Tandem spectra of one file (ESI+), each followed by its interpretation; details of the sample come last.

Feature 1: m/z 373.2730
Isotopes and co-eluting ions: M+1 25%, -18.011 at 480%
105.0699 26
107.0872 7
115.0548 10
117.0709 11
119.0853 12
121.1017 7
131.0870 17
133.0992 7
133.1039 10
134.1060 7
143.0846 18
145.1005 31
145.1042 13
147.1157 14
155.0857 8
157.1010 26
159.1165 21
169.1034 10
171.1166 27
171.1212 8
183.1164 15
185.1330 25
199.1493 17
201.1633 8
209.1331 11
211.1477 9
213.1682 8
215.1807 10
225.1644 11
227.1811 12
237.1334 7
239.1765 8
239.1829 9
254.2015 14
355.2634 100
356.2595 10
cholic acid, CC(CCC(=O)O)C1CCC2C3C(O)CC4CC(O)CCC4(C)C3CC(O)C12C or a close isomer (C24H40O5, [M+H-2H2O]+). Likely class: Steroids and steroid derivatives. RT 7.3 min. Energy setting: 15.
Peak formulas, by exact mass: m/z 105.0699 C8H9+; m/z 115.0548 C9H7+; m/z 117.0709 C9H9+; m/z 119.0853 C9H11+; m/z 121.1017 C9H13+; m/z 155.0857 C12H11+; m/z 157.1010 C12H13+; m/z 159.1165 C12H15+; m/z 171.1166 C13H15+; m/z 183.1164 C14H15+; m/z 185.1330 C14H17+; m/z 199.1493 C15H19+; m/z 201.1633 C15H21+; m/z 215.1807 C16H23+; m/z 225.1644 C17H21+; m/z 355.2634 C24H35O2+
Chance of each structure for C24H40O5 [M+H-2H2O]+: cholic acid, CC(CCC(=O)O)C1CCC2C3C(O)CC4CC(O)CCC4(C)C3CC(O)C12C 48%; CC(CCC(=O)O)C1CC2C3C(O)CC4CC(O)CCC4(C)C3CC(O)C2(C)C1 5%; 3alpha,12alpha,15alpha-Trihydroxy-5beta-cholan-24-oic Acid, CC(CCC(=O)O)C1CC(O)C2C3CCC4CC(O)CCC4(C)C3CC(O)C12C 5%; Cygnocholic acid, CC(CCC(=O)O)C1CC(O)C2C3C(O)CC4CC(O)CCC4(C)C3CCC12C 4%; avicholic acid, CC(CCC(=O)O)C1C(O)CC2C3C(O)CC4CC(O)CCC4(C)C3CCC21C 4%; not listed 34%

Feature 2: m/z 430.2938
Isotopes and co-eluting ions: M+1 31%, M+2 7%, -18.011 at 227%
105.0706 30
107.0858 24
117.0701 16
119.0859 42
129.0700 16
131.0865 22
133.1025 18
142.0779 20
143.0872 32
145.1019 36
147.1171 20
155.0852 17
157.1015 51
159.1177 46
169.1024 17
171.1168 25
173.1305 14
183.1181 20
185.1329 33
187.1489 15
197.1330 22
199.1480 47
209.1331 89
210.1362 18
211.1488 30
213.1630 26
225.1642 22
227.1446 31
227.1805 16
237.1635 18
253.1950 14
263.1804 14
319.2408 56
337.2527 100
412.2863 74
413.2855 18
Composition C26H40NO4+; not identified further. RT 6.5 min. Energy setting: 15.
Peak formulas, by exact mass: m/z 105.0706 C8H9+; m/z 107.0858 C8H11+; m/z 117.0701 C9H9+; m/z 119.0859 C9H11+; m/z 129.0700 C10H9+; m/z 131.0865 C10H11+; m/z 133.1025 C10H13+; m/z 142.0779 C11H10+•; m/z 145.1019 C11H13+; m/z 147.1171 C11H15+; m/z 155.0852 C12H11+; m/z 157.1015 C12H13+; m/z 159.1177 C12H15+; m/z 169.1024 C13H13+; m/z 171.1168 C13H15+; m/z 183.1181 C14H15+; m/z 185.1329 C14H17+; m/z 187.1489 C14H19+; m/z 197.1330 C15H17+; m/z 199.1480 C15H19+; m/z 209.1331 C16H17+; m/z 211.1488 C16H19+; m/z 225.1642 C17H21+; m/z 227.1446 C16H19O+; m/z 227.1805 C17H23+; m/z 237.1635 C18H21+; m/z 253.1950 C19H25+; m/z 337.2527 C24H33O+; m/z 412.2863 C26H38NO3+

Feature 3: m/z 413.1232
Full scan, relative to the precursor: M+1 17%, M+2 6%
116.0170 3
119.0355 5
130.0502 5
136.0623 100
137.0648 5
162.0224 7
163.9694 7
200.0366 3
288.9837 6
C15H21N6O6S+; most likely C15H20N6O6S as [M+H]+. No structure assigned. Likely class: 5'-deoxyribonucleosides. RT 8.7 min. Energy setting: 15.
Peak formulas, by exact mass: m/z 119.0355 C5H3N4+; m/z 130.0502 C5H8NO3+; m/z 136.0623 C5H6N5+; m/z 162.0224 C5H8NO3S+
Chance of each structure for C15H20N6O6S [M+H]+: CC(=O)NC(CSCC1OC(n2cnc3c(N)ncnc32)C(O)C1O)C(=O)O (in silico) 22%; not listed 78%

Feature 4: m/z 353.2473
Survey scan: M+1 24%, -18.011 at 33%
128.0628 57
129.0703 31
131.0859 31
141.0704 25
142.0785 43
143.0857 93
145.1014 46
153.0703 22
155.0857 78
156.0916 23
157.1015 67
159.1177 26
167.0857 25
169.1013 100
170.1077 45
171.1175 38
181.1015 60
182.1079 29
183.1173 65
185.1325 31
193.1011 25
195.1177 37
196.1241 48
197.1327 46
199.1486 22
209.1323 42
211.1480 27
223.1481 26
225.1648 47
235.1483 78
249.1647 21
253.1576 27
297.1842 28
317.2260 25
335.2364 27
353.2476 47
Composition C24H33O2+; not identified further. RT 5.2 min. Energy setting: 15.
Peak formulas, by exact mass: m/z 128.0628 C10H8+•; m/z 129.0703 C10H9+; m/z 131.0859 C10H11+; m/z 141.0704 C11H9+; m/z 142.0785 C11H10+•; m/z 143.0857 C11H11+; m/z 145.1014 C11H13+; m/z 153.0703 C12H9+; m/z 155.0857 C12H11+; m/z 157.1015 C12H13+; m/z 159.1177 C12H15+; m/z 167.0857 C13H11+; m/z 169.1013 C13H13+; m/z 171.1175 C13H15+; m/z 181.1015 C14H13+; m/z 183.1173 C14H15+; m/z 185.1325 C14H17+; m/z 193.1011 C15H13+; m/z 195.1177 C15H15+; m/z 197.1327 C15H17+; m/z 199.1486 C15H19+; m/z 209.1323 C16H17+; m/z 211.1480 C16H19+; m/z 223.1481 C17H19+; m/z 225.1648 C17H21+; m/z 235.1483 C18H19+; m/z 249.1647 C19H21+; m/z 317.2260 C24H29+; m/z 335.2364 C24H31O+; m/z 353.2476 C24H33O2+ (precursor)

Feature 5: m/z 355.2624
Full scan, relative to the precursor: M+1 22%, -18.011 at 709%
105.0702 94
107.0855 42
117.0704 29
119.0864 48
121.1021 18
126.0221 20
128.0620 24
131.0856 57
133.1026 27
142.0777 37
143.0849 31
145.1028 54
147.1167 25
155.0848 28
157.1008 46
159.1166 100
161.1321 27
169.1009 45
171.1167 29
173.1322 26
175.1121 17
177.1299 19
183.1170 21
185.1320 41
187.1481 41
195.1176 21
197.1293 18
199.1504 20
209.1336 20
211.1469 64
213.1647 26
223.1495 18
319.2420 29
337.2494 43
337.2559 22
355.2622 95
Composition C24H35O2+; not identified further. Likely class: Steroids and steroid derivatives. RT 3.5 min. Energy setting: 15.
Peak formulas, by exact mass: m/z 105.0702 C8H9+; m/z 107.0855 C8H11+; m/z 117.0704 C9H9+; m/z 119.0864 C9H11+; m/z 121.1021 C9H13+; m/z 128.0620 C10H8+•; m/z 131.0856 C10H11+; m/z 142.0777 C11H10+•; m/z 143.0849 C11H11+; m/z 147.1167 C11H15+; m/z 157.1008 C12H13+; m/z 159.1166 C12H15+; m/z 161.1321 C12H17+; m/z 169.1009 C13H13+; m/z 171.1167 C13H15+; m/z 173.1322 C13H17+; m/z 175.1121 C12H15O+; m/z 183.1170 C14H15+; m/z 185.1320 C14H17+; m/z 187.1481 C14H19+; m/z 195.1176 C15H15+; m/z 209.1336 C16H17+; m/z 213.1647 C16H21+; m/z 223.1495 C17H19+; m/z 319.2420 C24H31+; m/z 355.2622 C24H35O2+ (precursor)

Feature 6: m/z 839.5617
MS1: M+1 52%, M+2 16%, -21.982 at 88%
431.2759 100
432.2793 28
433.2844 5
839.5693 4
Composition C48H80NaO10+; not identified further. Likely class: Steroids and steroid derivatives. RT 6.0 min. Energy setting: 15.
Peak formulas, by exact mass: m/z 431.2759 C33H35+; m/z 839.5693 C48H80NaO10+ (precursor)

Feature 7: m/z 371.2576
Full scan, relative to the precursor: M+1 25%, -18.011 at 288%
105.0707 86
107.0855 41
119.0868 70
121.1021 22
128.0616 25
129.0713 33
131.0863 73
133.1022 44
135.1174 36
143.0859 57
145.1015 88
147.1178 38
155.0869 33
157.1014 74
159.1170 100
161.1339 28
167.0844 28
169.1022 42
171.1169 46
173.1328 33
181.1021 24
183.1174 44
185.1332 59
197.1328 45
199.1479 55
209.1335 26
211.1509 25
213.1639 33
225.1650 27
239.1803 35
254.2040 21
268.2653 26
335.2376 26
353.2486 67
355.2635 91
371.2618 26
Best ion formula, uncertain: C24H35O3+. RT 5.3 min. Energy setting: 15.
Peak formulas, by exact mass: m/z 105.0707 C8H9+; m/z 107.0855 C8H11+; m/z 119.0868 C9H11+; m/z 121.1021 C9H13+; m/z 128.0616 C10H8+•; m/z 131.0863 C10H11+; m/z 133.1022 C10H13+; m/z 135.1174 C10H15+; m/z 143.0859 C11H11+; m/z 145.1015 C11H13+; m/z 147.1178 C11H15+; m/z 155.0869 C12H11+; m/z 157.1014 C12H13+; m/z 159.1170 C12H15+; m/z 161.1339 C12H17+; m/z 169.1022 C13H13+; m/z 171.1169 C13H15+; m/z 173.1328 C13H17+; m/z 181.1021 C14H13+; m/z 183.1174 C14H15+; m/z 185.1332 C14H17+; m/z 197.1328 C15H17+; m/z 199.1479 C15H19+; m/z 209.1335 C16H17+; m/z 213.1639 C16H21+; m/z 225.1650 C17H21+; m/z 239.1803 C18H23+; m/z 254.2040 C19H26+•; m/z 335.2376 C24H31O+; m/z 353.2486 C24H33O2+; m/z 371.2618 C24H35O3+ (precursor)

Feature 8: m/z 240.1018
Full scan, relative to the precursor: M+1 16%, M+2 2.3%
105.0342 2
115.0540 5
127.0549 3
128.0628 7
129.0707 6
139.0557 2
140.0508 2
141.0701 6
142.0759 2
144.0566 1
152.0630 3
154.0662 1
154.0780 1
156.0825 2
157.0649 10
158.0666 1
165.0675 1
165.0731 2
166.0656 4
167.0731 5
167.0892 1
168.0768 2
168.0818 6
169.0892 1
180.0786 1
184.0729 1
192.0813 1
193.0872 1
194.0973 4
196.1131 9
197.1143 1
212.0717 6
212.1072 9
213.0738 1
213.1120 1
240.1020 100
Best ion formula, uncertain: C15H14NO2+. RT 4.9 min. Energy setting: 15.
Peak formulas, by exact mass: m/z 105.0342 C7H5O+; m/z 115.0540 C9H7+; m/z 127.0549 C10H7+; m/z 128.0628 C10H8+•; m/z 129.0707 C10H9+; m/z 140.0508 C10H6N+; m/z 141.0701 C11H9+; m/z 144.0566 C10H8O+•; m/z 152.0630 C12H8+•; m/z 154.0662 C11H8N+; m/z 157.0649 C11H9O+; m/z 166.0656 C12H8N+; m/z 167.0731 C12H9N+•; m/z 168.0818 C12H10N+; m/z 192.0813 C14H10N+; m/z 194.0973 C14H12N+; m/z 196.1131 C14H14N+; m/z 212.0717 C13H10NO2+; m/z 212.1072 C14H14NO+; m/z 240.1020 C15H14NO2+ (precursor)

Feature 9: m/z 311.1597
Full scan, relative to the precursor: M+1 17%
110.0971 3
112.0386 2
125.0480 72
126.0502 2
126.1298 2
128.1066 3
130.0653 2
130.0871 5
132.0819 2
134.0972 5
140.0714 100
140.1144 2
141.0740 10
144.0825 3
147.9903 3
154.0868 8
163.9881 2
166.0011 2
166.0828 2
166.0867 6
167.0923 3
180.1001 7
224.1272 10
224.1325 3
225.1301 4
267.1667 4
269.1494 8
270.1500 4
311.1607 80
C15H23N2O5+; most likely C15H22N2O5 as [M+H]+. No structure assigned. RT 8.5 min. Energy setting: 15.
Peak formulas, by exact mass: m/z 125.0480 C6H7NO2+•; m/z 130.0871 C6H12NO2+; m/z 134.0972 C9H12N+; m/z 140.0714 C7H10NO2+; m/z 154.0868 C8H12NO2+; m/z 166.0867 C9H12NO2+; m/z 269.1494 C13H21N2O4+; m/z 311.1607 C15H23N2O5+ (precursor)

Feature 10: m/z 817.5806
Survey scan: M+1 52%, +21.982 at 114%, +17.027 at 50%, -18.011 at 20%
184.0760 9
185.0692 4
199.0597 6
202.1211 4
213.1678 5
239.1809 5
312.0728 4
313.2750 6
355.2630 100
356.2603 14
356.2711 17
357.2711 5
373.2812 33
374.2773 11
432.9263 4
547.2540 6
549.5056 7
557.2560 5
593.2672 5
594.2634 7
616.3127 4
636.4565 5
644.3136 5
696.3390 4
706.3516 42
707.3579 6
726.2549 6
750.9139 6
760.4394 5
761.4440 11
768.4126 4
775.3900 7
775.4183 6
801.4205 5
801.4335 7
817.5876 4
Composition C48H81O10+; not identified further. RT 6.0 min. Energy setting: 15.
Peak formulas, by exact mass: m/z 199.0597 C9H11O5+; m/z 239.1809 C18H23+; m/z 313.2750 C19H37O3+; m/z 355.2630 C24H35O2+; m/z 356.2711 C24H36O2+•; m/z 549.5056 C39H65O+; m/z 817.5876 C48H81O10+ (precursor)

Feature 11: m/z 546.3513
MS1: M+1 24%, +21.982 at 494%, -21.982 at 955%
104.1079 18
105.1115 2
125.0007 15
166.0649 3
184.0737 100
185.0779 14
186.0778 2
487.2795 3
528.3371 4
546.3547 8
C28H53NO7P+; most likely C28H52NO7P as [M+H]+. No structure assigned. Likely class: Glycerophospholipids. RT 4.1 min. Energy setting: 15.
Peak formulas, by exact mass: m/z 104.1079 C5H14NO+; m/z 125.0007 C2H6O4P+; m/z 184.0737 C5H15NO4P+; m/z 546.3547 C28H53NO7P+ (precursor)

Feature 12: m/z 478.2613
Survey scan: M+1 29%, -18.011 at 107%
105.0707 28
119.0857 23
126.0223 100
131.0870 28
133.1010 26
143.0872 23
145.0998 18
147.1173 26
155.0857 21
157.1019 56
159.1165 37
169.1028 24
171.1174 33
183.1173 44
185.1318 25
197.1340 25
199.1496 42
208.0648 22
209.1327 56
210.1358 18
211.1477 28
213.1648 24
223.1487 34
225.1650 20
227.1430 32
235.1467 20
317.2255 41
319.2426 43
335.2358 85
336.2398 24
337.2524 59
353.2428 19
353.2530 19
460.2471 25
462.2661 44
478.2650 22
Composition C26H40NO5S+; not identified further. RT 6.2 min. Energy setting: 15.
Peak formulas, by exact mass: m/z 105.0707 C8H9+; m/z 119.0857 C9H11+; m/z 126.0223 C2H8NO3S+; m/z 133.1010 C10H13+; m/z 147.1173 C11H15+; m/z 155.0857 C12H11+; m/z 157.1019 C12H13+; m/z 159.1165 C12H15+; m/z 171.1174 C13H15+; m/z 183.1173 C14H15+; m/z 199.1496 C15H19+; m/z 208.0648 C7H14NO4S+; m/z 209.1327 C16H17+; m/z 211.1477 C16H19+; m/z 213.1648 C16H21+; m/z 223.1487 C17H19+; m/z 225.1650 C17H21+; m/z 227.1430 C16H19O+; m/z 319.2426 C24H31+; m/z 337.2524 C24H33O+; m/z 353.2530 C21H37O2S+; m/z 478.2650 C26H40NO5S+ (precursor)

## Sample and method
Mass spectrometer: Waters SYNAPT G2-S
